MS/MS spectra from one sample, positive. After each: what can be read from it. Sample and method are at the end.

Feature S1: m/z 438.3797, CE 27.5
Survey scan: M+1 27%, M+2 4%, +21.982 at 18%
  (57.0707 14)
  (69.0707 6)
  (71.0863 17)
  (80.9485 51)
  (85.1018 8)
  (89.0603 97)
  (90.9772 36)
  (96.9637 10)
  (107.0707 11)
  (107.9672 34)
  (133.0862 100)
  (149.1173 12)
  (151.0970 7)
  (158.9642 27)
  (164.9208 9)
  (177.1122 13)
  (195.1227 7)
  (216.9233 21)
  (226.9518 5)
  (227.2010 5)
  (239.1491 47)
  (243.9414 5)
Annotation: Likely formula C23H48O6 ([M+NH4]+, ion C23H52NO6+). Likely class: Organooxygen compounds. (p = 0.91). RT 791 s.
Candidates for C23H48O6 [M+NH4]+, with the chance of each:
  2-[2-[2-[2-(2-tridecoxyethoxy)ethoxy]ethoxy]ethoxy]ethanol, CCCCCCCCCCCCCOCCOCCOCCOCCOCCO, p=0.30
  CCCCCCCCCCCC(C)OCCOCCOCCOCCOCCO (in silico), p=0.07
  none of these, p=0.63
Assigned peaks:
  57.0707: C4H9+
  69.0707: C5H9+
  71.0863: C5H11+
  85.1018: C6H13+
  107.0707: C4H11O3+
  151.0970: C6H15O4+
  195.1227: C8H19O5+
  227.2010: C14H27O2+
  239.1491: C10H23O6+

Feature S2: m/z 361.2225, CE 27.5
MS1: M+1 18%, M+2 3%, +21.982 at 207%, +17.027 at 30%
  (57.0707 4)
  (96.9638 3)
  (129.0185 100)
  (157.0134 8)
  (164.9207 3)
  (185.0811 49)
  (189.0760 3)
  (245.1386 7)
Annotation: [M+H]+, C18H32O7, CCCCOC(=O)CC(O)(CC(=O)OCCCC)C(=O)OCCCC, Tributyl citrate [level 2]. Compound class: Organic acids and derivatives / Carboxylic acids and derivatives. RT 792 s.
Assigned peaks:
  57.0707: C4H9+
  129.0185: C5H5O4+
  157.0134: C6H5O5+
  185.0811: C9H13O4+

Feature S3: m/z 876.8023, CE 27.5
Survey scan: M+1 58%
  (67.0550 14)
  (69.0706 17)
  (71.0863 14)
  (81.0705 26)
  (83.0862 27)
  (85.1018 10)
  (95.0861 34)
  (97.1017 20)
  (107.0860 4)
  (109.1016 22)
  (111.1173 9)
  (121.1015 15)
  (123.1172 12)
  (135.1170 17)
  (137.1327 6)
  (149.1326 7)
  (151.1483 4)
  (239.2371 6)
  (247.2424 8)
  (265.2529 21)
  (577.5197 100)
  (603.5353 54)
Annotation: triacylglycerol; TG 52:2; C55H102O6; [M+NH4]+. RT 792 s.
Assigned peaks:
  67.0550: C5H7+
  69.0706: C5H9+
  71.0863: C5H11+
  81.0705: C6H9+
  83.0862: C6H11+
  85.1018: C6H13+
  95.0861: C7H11+
  97.1017: C7H13+
  107.0860: C8H11+
  109.1016: C8H13+
  111.1173: C8H15+
  137.1327: C10H17+
  151.1483: C11H19+
  239.2371: C16H31O+
  247.2424: C18H31+
  265.2529: C18H33O+
  577.5197: C37H69O4+
  603.5353: C39H71O4+

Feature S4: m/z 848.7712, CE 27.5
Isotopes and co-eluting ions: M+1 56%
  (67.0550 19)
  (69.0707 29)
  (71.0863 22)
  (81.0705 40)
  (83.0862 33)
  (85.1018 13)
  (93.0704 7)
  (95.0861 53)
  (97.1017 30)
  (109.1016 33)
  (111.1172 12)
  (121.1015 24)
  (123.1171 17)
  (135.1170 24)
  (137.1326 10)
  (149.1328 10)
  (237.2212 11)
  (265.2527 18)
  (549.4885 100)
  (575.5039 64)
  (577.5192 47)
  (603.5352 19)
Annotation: Level 3: TG 50:2 | C53H98O6 | [M+NH4]+. RT 792 s.
Assigned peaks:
  67.0550: C5H7+
  69.0707: C5H9+
  71.0863: C5H11+
  81.0705: C6H9+
  83.0862: C6H11+
  85.1018: C6H13+
  93.0704: C7H9+
  95.0861: C7H11+
  97.1017: C7H13+
  109.1016: C8H13+
  111.1172: C8H15+
  137.1326: C10H17+
  265.2527: C18H33O+
  549.4885: C35H65O4+
  575.5039: C37H67O4+
  603.5352: C39H71O4+

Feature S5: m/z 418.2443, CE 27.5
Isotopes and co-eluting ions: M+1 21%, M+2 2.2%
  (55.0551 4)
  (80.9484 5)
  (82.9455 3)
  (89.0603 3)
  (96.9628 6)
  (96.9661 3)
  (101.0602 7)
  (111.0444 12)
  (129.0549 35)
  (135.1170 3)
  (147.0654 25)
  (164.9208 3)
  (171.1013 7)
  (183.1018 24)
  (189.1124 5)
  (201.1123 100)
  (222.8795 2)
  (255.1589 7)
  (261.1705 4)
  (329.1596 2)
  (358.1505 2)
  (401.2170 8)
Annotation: Ion formula C20H36NO8+; adduct and structure open. (p = 1.00). RT 793 s.
Assigned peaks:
  101.0602: C5H9O2+
  111.0444: C6H7O2+
  129.0549: C6H9O3+
  147.0654: C6H11O4+
  171.1013: C9H15O3+
  183.1018: C10H15O3+
  189.1124: C9H17O4+
  201.1123: C10H17O4+
  261.1705: C13H25O5+

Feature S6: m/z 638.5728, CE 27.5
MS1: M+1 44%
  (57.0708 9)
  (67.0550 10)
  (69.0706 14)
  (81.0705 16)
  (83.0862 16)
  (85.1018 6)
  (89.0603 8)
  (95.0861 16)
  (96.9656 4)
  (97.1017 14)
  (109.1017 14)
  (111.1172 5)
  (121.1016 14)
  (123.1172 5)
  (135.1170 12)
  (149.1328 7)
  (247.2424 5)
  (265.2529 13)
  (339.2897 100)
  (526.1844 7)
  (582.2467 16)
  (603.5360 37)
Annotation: Level 3: DG 18:1_18:1 | C39H72O5 | [M+NH4]+. RT 793 s.
Assigned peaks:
  57.0708: C4H9+
  67.0550: C5H7+
  69.0706: C5H9+
  81.0705: C6H9+
  83.0862: C6H11+
  85.1018: C6H13+
  95.0861: C7H11+
  97.1017: C7H13+
  109.1017: C8H13+
  111.1172: C8H15+
  247.2424: C18H31+
  265.2529: C18H33O+
  339.2897: C21H39O3+
  603.5360: C39H71O4+

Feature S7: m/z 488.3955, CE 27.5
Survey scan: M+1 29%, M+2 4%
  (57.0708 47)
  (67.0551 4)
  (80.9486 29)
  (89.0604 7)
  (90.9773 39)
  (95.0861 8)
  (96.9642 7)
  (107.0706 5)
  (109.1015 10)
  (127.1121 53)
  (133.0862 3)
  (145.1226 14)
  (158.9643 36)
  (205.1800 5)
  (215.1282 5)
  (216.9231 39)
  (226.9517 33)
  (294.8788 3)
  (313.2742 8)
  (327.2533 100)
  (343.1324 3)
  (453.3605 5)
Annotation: Tentative composition C27H54NO6+. RT 793 s.
Assigned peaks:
  57.0708: C4H9+
  67.0551: C5H7+
  95.0861: C7H11+
  107.0706: C4H11O3+
  109.1015: C8H13+
  127.1121: C8H15O+
  145.1226: C8H17O2+
  205.1800: C11H25O3+
  215.1282: C11H19O4+
  313.2742: C19H37O3+
  327.2533: C19H35O4+
  453.3605: C27H49O5+

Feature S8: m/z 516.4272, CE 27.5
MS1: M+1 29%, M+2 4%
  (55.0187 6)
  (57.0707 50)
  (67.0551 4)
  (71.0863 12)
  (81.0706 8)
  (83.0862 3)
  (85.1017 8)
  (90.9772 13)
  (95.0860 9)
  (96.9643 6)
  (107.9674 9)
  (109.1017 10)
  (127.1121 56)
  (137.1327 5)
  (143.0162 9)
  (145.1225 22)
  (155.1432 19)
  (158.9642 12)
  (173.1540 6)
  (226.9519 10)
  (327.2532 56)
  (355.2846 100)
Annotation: Likely formula C29H54O6 ([M+NH4]+, ion C29H58NO6+). Likely class: Glycerolipids. (p = 0.99). RT 794 s.
Assigned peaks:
  55.0187: C3H3O+
  57.0707: C4H9+
  67.0551: C5H7+
  71.0863: C5H11+
  81.0706: C6H9+
  85.1017: C6H13+
  95.0860: C7H11+
  109.1017: C8H13+
  127.1121: C8H15O+
  137.1327: C10H17+
  145.1225: C8H17O2+
  155.1432: C10H19O+
  173.1540: C10H21O2+
  327.2532: C19H35O4+
  355.2846: C21H39O4+

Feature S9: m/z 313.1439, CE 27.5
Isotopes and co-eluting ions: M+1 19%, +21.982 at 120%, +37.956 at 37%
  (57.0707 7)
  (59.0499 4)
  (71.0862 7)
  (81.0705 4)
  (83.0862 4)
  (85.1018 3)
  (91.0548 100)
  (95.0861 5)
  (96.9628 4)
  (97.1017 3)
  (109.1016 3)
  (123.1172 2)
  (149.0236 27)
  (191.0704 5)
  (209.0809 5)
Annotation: [M+H]+ of C19H20O4: Benzyl butyl phthalate, CCCCOC(=O)c1ccccc1C(=O)OCc1ccccc1, or an isomer much like it. Likely class: Benzene and substituted derivatives. (p = 0.91). RT 795 s.
Candidates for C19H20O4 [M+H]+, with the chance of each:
  Benzyl butyl phthalate, CCCCOC(=O)c1ccccc1C(=O)OCc1ccccc1, p=0.91
  none of these, p=0.09
Assigned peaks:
  57.0707: C4H9+
  59.0499: C3H7O+
  71.0862: C5H11+
  91.0548: C7H7+
  95.0861: C7H11+
  149.0236: C8H5O3+
  191.0704: C11H11O3+
  209.0809: C11H13O4+

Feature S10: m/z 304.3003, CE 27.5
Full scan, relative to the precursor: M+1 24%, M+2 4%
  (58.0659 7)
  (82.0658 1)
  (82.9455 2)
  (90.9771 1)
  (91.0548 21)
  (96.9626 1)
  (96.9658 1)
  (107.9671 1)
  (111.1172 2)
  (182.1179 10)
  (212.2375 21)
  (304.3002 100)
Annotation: [M]+ of C21H38N: Benzododecinium, CCCCCCCCCCCC[N+](C)(C)Cc1ccccc1, or an isomer much like it. Likely class: Benzene and substituted derivatives. (p = 0.99). RT 798 s.
Candidates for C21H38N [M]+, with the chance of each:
  Benzododecinium, CCCCCCCCCCCC[N+](C)(C)Cc1ccccc1, p=0.99
  none of these, p=0.01
Assigned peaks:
  58.0659: C3H8N+
  91.0548: C7H7+
  111.1172: C8H15+
  212.2375: C14H30N+
  304.3002: precursor

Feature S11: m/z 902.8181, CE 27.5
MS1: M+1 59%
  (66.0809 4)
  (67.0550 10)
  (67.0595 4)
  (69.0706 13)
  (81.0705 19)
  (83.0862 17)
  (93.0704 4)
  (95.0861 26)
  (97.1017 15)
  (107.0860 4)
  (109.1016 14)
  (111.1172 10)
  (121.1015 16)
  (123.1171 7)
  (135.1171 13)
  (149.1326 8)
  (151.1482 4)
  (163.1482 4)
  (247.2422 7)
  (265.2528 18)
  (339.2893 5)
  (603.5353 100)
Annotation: Lipid: TG 54:3 (C57H104O6, [M+NH4]+). RT 798 s.
Assigned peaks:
  67.0550: C5H7+
  69.0706: C5H9+
  81.0705: C6H9+
  83.0862: C6H11+
  93.0704: C7H9+
  95.0861: C7H11+
  97.1017: C7H13+
  109.1016: C8H13+
  111.1172: C8H15+
  247.2422: C18H31+
  265.2528: C18H33O+
  603.5353: C39H71O4+

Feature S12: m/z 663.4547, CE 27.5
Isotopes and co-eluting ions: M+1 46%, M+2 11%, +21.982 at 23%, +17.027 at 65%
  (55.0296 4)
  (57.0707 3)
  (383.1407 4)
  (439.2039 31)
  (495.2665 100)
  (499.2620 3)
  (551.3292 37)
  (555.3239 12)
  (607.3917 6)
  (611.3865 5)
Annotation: [M+H]+ of Tris(2,4-di-tert-butylphenyl)phosphate (C42H63O4P); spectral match. CC(C)(C)c1ccc(OP(=O)(Oc2ccc(C(C)(C)C)cc2C(C)(C)C)Oc2ccc(C(C)(C)C)cc2C(C)(C)C)c(C(C)(C)C)c1. (Organic phosphoric acids and derivatives). RT 800 s.
Assigned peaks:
  439.2039: C26H32O4P+
  495.2665: C30H40O4P+
  551.3292: C34H48O4P+
  607.3917: C38H56O4P+

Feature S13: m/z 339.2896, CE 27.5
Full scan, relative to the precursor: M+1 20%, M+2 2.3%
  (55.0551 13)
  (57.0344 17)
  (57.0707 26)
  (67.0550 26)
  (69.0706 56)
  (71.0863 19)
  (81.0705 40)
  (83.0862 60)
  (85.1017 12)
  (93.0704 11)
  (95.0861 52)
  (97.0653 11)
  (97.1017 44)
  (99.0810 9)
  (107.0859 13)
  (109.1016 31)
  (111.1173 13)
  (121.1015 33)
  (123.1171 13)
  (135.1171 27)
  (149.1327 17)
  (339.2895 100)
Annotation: Ion formula C21H39O3+; adduct and structure open. Likely class: Glycerolipids. May be an in-source fragment. (p = 1.00). RT 800 s.
Assigned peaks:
  55.0551: C4H7+
  57.0344: C3H5O+
  57.0707: C4H9+
  67.0550: C5H7+
  69.0706: C5H9+
  71.0863: C5H11+
  81.0705: C6H9+
  83.0862: C6H11+
  85.1017: C6H13+
  93.0704: C7H9+
  95.0861: C7H11+
  97.0653: C6H9O+
  97.1017: C7H13+
  99.0810: C6H11O+
  107.0859: C8H11+
  109.1016: C8H13+
  111.1173: C8H15+
  339.2895: precursor

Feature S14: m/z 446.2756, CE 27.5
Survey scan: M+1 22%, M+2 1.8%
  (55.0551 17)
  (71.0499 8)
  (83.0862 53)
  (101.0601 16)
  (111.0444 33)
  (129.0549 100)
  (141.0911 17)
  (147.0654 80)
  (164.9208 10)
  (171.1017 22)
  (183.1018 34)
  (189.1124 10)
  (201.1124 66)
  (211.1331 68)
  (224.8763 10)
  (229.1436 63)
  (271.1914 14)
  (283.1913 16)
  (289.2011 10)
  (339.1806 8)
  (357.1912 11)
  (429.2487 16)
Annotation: Likely formula C22H36O8 ([M+NH4]+, ion C22H40NO8+). (p = 0.92). RT 800 s.
Candidates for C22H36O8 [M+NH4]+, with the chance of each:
  O=C1CCCCC(=O)OCCCCOC(=O)CCCCC(=O)OCCCCCCO1 (in silico), p=0.09
  CC1(C)COC(=O)CCCCC(=O)OCC(C)(C)COC(=O)CCCCC(=O)OC1, p=0.04
  O=C1CCCCCCC(=O)OCCCCOC(=O)CCCCC(=O)OCCCCO1 (in silico), p=0.03
  none of these, p=0.84
Assigned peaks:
  55.0551: C4H7+
  71.0499: C4H7O+
  83.0862: C6H11+
  101.0601: C5H9O2+
  111.0444: C6H7O2+
  129.0549: C6H9O3+
  141.0911: C8H13O2+
  147.0654: C6H11O4+
  171.1017: C9H15O3+
  183.1018: C10H15O3+
  189.1124: C9H17O4+
  201.1124: C10H17O4+
  211.1331: C12H19O3+
  229.1436: C12H21O4+
  271.1914: C15H27O4+
  283.1913: C16H27O4+
  357.1912: C18H29O7+
  429.2487: C22H37O8+

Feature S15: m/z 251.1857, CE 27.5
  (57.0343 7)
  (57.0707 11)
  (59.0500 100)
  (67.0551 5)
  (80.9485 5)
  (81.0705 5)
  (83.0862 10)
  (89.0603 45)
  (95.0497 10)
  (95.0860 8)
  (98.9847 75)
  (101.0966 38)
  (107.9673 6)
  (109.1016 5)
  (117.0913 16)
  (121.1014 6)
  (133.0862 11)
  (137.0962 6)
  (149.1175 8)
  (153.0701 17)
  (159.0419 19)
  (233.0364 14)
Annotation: Likely formula C12H26O5 ([M+H]+, ion C12H27O5+). (p = 0.96). RT 801 s.
Assigned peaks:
  57.0343: C3H5O+
  57.0707: C4H9+
  59.0500: C3H7O+
  67.0551: C5H7+
  81.0705: C6H9+
  83.0862: C6H11+
  89.0603: C4H9O2+
  95.0497: C6H7O+
  95.0860: C7H11+
  101.0966: C6H13O+
  109.1016: C8H13+
  117.0913: C6H13O2+
  133.0862: C6H13O3+
  137.0962: C9H13O+

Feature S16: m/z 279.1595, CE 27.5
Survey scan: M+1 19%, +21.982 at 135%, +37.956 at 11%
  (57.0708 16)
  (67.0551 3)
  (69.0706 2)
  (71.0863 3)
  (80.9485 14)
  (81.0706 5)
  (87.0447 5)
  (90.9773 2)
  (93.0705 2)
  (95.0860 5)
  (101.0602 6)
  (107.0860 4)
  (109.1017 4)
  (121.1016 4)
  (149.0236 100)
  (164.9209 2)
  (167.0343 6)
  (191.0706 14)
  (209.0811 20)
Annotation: Likely formula C16H22O4 ([M+H]+, ion C16H23O4+). Likely class: Benzene and substituted derivatives. (p = 0.97). RT 801 s.
Candidates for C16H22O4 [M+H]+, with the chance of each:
  2-O-pentan-2-yl 1-O-propyl benzene-1,2-dicarboxylate, CCCOC(=O)c1ccccc1C(=O)OC(C)CCC, p=0.06
  Dibutyl phthalate, CCCCOC(=O)c1ccccc1C(=O)OCCCC, p=0.04
  Diisobutyl phthalate, CC(C)COC(=O)c1ccccc1C(=O)OCC(C)C, p=0.03
  none of these, p=0.87
Assigned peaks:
  57.0708: C4H9+
  81.0706: C6H9+
  87.0447: C4H7O2+
  95.0860: C7H11+
  101.0602: C5H9O2+
  149.0236: C8H5O3+
  167.0343: C8H7O4+
  191.0706: C11H11O3+
  209.0811: C11H13O4+

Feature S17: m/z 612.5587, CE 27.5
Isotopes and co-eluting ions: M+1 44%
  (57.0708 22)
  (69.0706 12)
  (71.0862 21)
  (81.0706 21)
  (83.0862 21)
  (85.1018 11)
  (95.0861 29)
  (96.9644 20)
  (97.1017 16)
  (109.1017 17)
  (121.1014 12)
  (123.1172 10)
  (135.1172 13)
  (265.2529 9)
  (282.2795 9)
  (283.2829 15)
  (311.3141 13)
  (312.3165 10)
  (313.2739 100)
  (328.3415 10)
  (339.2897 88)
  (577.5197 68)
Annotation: Level 3: DG 16:0_18:1 | C37H70O5 | [M+NH4]+. RT 802 s.
Assigned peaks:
  57.0708: C4H9+
  69.0706: C5H9+
  71.0862: C5H11+
  81.0706: C6H9+
  83.0862: C6H11+
  85.1018: C6H13+
  95.0861: C7H11+
  97.1017: C7H13+
  109.1017: C8H13+
  265.2529: C18H33O+
  282.2795: C18H36NO+
  339.2897: C21H39O3+
  577.5197: C37H69O4+

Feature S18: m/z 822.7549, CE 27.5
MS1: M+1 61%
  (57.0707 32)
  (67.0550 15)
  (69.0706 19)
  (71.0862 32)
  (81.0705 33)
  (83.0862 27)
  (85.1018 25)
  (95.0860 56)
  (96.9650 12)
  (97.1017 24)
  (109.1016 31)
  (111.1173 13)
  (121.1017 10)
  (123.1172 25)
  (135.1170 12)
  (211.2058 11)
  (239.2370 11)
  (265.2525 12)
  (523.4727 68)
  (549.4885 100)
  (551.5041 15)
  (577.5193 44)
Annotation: [M+NH4]+ of TG 48:1, C51H96O6 (rule-based lipid annotation). RT 802 s.
Assigned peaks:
  57.0707: C4H9+
  67.0550: C5H7+
  69.0706: C5H9+
  71.0862: C5H11+
  81.0705: C6H9+
  83.0862: C6H11+
  85.1018: C6H13+
  95.0860: C7H11+
  97.1017: C7H13+
  109.1016: C8H13+
  111.1173: C8H15+
  211.2058: C14H27O+
  239.2370: C16H31O+
  523.4727: C33H63O4+
  549.4885: C35H65O4+
  551.5041: C35H67O4+

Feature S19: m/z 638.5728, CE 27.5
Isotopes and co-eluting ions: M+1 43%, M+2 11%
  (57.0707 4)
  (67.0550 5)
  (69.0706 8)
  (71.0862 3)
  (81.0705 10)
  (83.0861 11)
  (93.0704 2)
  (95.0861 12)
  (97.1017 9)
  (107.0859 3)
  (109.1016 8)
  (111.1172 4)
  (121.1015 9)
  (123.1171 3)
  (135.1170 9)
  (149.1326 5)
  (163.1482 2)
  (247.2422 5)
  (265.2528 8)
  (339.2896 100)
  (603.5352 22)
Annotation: Level 3: DG 18:1_18:1 | C39H72O5 | [M+NH4]+. RT 802 s.
Assigned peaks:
  67.0550: C5H7+
  69.0706: C5H9+
  81.0705: C6H9+
  83.0861: C6H11+
  95.0861: C7H11+
  97.1017: C7H13+
  109.1016: C8H13+
  111.1172: C8H15+
  247.2422: C18H31+
  265.2528: C18H33O+
  339.2896: C21H39O3+
  603.5352: C39H71O4+

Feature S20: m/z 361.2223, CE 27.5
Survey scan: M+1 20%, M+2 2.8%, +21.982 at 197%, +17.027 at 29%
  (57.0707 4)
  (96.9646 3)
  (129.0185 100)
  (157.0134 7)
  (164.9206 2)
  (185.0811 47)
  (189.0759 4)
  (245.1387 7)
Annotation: C18H32O7, seen as [M+H]+. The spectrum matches Tributyl citrate, CCCCOC(=O)CC(O)(CC(=O)OCCCC)C(=O)OCCCC (MSI level 2). Class: Organic acids and derivatives / Carboxylic acids and derivatives. RT 803 s.
Assigned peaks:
  57.0707: C4H9+
  129.0185: C5H5O4+
  157.0134: C6H5O5+
  185.0811: C9H13O4+

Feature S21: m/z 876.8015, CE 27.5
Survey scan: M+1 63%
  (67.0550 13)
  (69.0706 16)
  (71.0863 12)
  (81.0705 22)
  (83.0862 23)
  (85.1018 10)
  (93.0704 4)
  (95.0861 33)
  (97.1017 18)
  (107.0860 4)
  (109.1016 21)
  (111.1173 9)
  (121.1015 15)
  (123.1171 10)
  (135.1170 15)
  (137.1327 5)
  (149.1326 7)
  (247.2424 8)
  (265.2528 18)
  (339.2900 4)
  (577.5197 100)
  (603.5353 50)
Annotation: Lipid: TG 52:2 (C55H102O6, [M+NH4]+). Only the total of carbons and double bonds is known. RT 803 s.
Assigned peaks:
  67.0550: C5H7+
  69.0706: C5H9+
  71.0863: C5H11+
  81.0705: C6H9+
  83.0862: C6H11+
  85.1018: C6H13+
  93.0704: C7H9+
  95.0861: C7H11+
  97.1017: C7H13+
  107.0860: C8H11+
  109.1016: C8H13+
  111.1173: C8H15+
  137.1327: C10H17+
  247.2424: C18H31+
  265.2528: C18H33O+
  339.2900: C21H39O3+
  577.5197: C37H69O4+
  603.5353: C39H71O4+

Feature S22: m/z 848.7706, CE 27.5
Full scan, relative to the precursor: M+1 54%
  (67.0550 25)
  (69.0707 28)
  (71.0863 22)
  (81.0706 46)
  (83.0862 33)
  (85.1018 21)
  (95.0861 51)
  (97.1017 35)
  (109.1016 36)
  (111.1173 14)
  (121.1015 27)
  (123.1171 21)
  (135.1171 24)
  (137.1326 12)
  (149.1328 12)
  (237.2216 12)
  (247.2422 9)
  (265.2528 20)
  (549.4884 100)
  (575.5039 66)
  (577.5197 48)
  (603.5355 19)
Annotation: [M+NH4]+ of TG 50:2, C53H98O6 (rule-based lipid annotation). RT 803 s.
Assigned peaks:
  67.0550: C5H7+
  69.0707: C5H9+
  71.0863: C5H11+
  81.0706: C6H9+
  83.0862: C6H11+
  85.1018: C6H13+
  95.0861: C7H11+
  97.1017: C7H13+
  109.1016: C8H13+
  111.1173: C8H15+
  137.1326: C10H17+
  237.2216: C16H29O+
  247.2422: C18H31+
  265.2528: C18H33O+
  549.4884: C35H65O4+
  575.5039: C37H67O4+
  577.5197: C37H69O4+
  603.5355: C39H71O4+

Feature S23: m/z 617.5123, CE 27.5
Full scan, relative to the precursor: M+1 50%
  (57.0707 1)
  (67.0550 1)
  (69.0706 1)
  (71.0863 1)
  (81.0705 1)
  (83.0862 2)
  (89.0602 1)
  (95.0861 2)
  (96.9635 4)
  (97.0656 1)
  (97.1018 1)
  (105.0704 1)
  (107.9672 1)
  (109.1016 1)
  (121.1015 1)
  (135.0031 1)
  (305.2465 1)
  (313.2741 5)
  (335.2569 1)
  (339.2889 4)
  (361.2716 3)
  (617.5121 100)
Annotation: Likely formula C37H70O5 ([M+Na]+, ion C37H70NaO5+). Likely class: Glycerolipids. (p = 0.98). RT 804 s.
Assigned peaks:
  57.0707: C4H9+
  67.0550: C5H7+
  69.0706: C5H9+
  71.0863: C5H11+
  81.0705: C6H9+
  83.0862: C6H11+
  95.0861: C7H11+
  97.0656: C6H9O+
  97.1018: C7H13+
  105.0704: C8H9+
  109.1016: C8H13+
  305.2465: C18H34NaO2+
  313.2741: C19H37O3+
  335.2569: C19H36NaO3+
  339.2889: C19H40NaO3+
  361.2716: C21H38NaO3+
  617.5121: precursor

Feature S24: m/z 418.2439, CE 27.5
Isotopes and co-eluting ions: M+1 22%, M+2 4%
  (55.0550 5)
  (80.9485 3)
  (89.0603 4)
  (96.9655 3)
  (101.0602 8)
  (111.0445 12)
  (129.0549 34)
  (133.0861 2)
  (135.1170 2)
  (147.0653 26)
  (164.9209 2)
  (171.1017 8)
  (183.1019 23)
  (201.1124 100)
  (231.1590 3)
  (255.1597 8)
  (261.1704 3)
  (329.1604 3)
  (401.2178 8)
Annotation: Ion formula C20H36NO8+; adduct and structure open. (p = 1.00). RT 804 s.
Assigned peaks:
  55.0550: C4H7+
  101.0602: C5H9O2+
  111.0445: C6H7O2+
  129.0549: C6H9O3+
  147.0653: C6H11O4+
  171.1017: C9H15O3+
  183.1019: C10H15O3+
  201.1124: C10H17O4+
  255.1597: C14H23O4+
  401.2178: C20H33O8+

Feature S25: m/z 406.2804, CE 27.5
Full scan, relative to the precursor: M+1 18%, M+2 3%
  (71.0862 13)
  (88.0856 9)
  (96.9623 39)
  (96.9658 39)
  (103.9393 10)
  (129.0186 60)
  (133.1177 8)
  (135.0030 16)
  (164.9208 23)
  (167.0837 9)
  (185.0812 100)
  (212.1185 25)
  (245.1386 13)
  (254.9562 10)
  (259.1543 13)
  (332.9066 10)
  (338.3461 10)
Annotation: Likely formula C20H36O7 ([M+NH4]+, ion C20H40NO7+). Likely class: Carboxylic acids and derivatives. (p = 0.91). RT 804 s.
Candidates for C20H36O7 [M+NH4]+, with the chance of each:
  CCCCCCOC(=O)C(O)(CC(=O)OCCCC)CC(=O)OCCCC, p=0.20
  CCCCCCOC(=O)CC(O)(CC(=O)OCCCC)C(=O)OCCCC (in silico), p=0.12
  none of these, p=0.68
Assigned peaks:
  71.0862: C5H11+
  129.0186: C5H5O4+
  185.0812: C9H13O4+
  245.1386: C12H21O5+
  259.1543: C13H23O5+

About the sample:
Organism or sample type: Homo sapiens
Acquired on: Thermo Q Exactive Orbitrap
Extract: hexane phase (neutral lipids)
Material: adipose tissue
Clinical group: healthy
Sample metadata: chromatography: Reversed phase; Thermo Accucore C18 (150 x 2.1mm,2.6um); sample source: Gluteal WAT; extraction phase: HEX
Data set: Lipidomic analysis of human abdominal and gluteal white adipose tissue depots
